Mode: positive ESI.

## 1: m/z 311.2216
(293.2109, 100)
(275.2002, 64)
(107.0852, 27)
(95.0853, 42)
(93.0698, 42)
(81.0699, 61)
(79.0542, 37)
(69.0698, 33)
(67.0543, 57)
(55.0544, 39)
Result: Lipid FA 18:2;O3 (C18H32O5, [M+H-H2O]+), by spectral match. Belongs to fatty acid. Retention 5.5 min.
Assigned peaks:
- 55.0544 C4H7+
- 67.0543 C5H7+
- 69.0698 C5H9+
- 79.0542 C6H7+
- 81.0699 C6H9+
- 93.0698 C7H9+
- 95.0853 C7H11+
- 107.0852 C8H11+
- 275.2002 C18H27O2+ loss of 2 H2O
- 293.2109 C18H29O3+ loss of H2O

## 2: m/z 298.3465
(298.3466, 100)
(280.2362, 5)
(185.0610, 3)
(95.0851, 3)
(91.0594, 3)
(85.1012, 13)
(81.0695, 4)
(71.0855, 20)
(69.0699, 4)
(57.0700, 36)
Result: Composition C20H44N+; not identified further. Class: Organonitrogen compounds. Retention 7.6 min.
Assigned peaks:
- 57.0700 C4H9+
- 69.0699 C5H9+
- 71.0855 C5H11+
- 85.1012 C6H13+
- 298.3466 C20H44N+ (precursor)

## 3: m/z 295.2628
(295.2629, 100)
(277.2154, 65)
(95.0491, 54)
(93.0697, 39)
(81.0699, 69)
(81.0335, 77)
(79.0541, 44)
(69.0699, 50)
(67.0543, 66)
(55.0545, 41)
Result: Likely formula C19H34O2 ([M+H]+, ion C19H35O2+). Retention 7.9 min.
Assigned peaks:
- 55.0545 C4H7+
- 67.0543 C5H7+
- 69.0699 C5H9+
- 79.0541 C6H7+
- 81.0335 C5H5O+
- 81.0699 C6H9+
- 93.0697 C7H9+
- 95.0491 C6H7O+
- 295.2629 C19H35O2+ (precursor)

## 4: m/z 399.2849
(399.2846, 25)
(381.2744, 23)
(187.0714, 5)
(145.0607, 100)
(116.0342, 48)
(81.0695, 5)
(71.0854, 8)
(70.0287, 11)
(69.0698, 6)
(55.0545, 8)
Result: Composition C21H39N2O5+; not identified further. Retention 7.3 min.
Assigned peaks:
- 55.0545 C4H7+
- 69.0698 C5H9+
- 70.0287 C3H4NO+
- 71.0854 C5H11+
- 81.0695 C6H9+
- 116.0342 C4H6NO3+
- 145.0607 C5H9N2O3+
- 187.0714 C7H11N2O4+
- 381.2744 C21H37N2O4+ loss of H2O
- 399.2846 C21H39N2O5+ (precursor)

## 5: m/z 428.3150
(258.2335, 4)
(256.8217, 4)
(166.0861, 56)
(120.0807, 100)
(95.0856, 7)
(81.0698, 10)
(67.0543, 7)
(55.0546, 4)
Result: FA 18:2 amide of phenylalanine, C27H41NO3, [M+H]+ (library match). (N-acyl amide). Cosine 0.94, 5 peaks. Retention 8.6 min.
Assigned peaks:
- 67.0543 C5H7+
- 81.0698 C6H9+
- 95.0856 C7H11+
- 120.0807 C8H10N+
- 166.0861 C9H12NO2+

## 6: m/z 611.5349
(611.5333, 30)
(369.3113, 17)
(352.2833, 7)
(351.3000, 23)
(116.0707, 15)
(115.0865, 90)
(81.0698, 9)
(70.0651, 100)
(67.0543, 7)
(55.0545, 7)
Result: Likely formula C36H70N2O5 ([M+H]+, ion C36H71N2O5+). Class: Carboxylic acids and derivatives. Retention 8.4 min.
Possible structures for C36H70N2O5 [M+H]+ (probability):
- CCCCCCCCCCCCCC(CC(=O)NC(CCCN)C(=O)O)OC(=O)CCCCCCCCCCCC(C)C (in silico) 8%
- CC(C)CCCCCCCCCCCC(=O)OC(CCCCCCCCCCC(C)C)CC(=O)NC(CCCN)C(=O)O (in silico) 3%
- something else 89%
Assigned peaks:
- 55.0545 C4H7+
- 67.0543 C5H7+
- 70.0651 C4H8N+
- 81.0698 C6H9+
- 115.0865 C5H11N2O+
- 116.0707 C5H10NO2+
- 351.3000 C21H39N2O2+
- 352.2833 C21H38NO3+
- 369.3113 C21H41N2O3+
- 611.5333 C36H71N2O5+ (precursor)

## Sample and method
Sample origin: Mus musculus
Acquired on: Q Exactive
Preparation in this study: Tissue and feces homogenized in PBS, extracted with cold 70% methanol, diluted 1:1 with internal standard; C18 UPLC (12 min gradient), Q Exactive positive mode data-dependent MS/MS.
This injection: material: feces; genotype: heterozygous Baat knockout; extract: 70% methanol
Dataset: BAAT knockout mouse metabolome
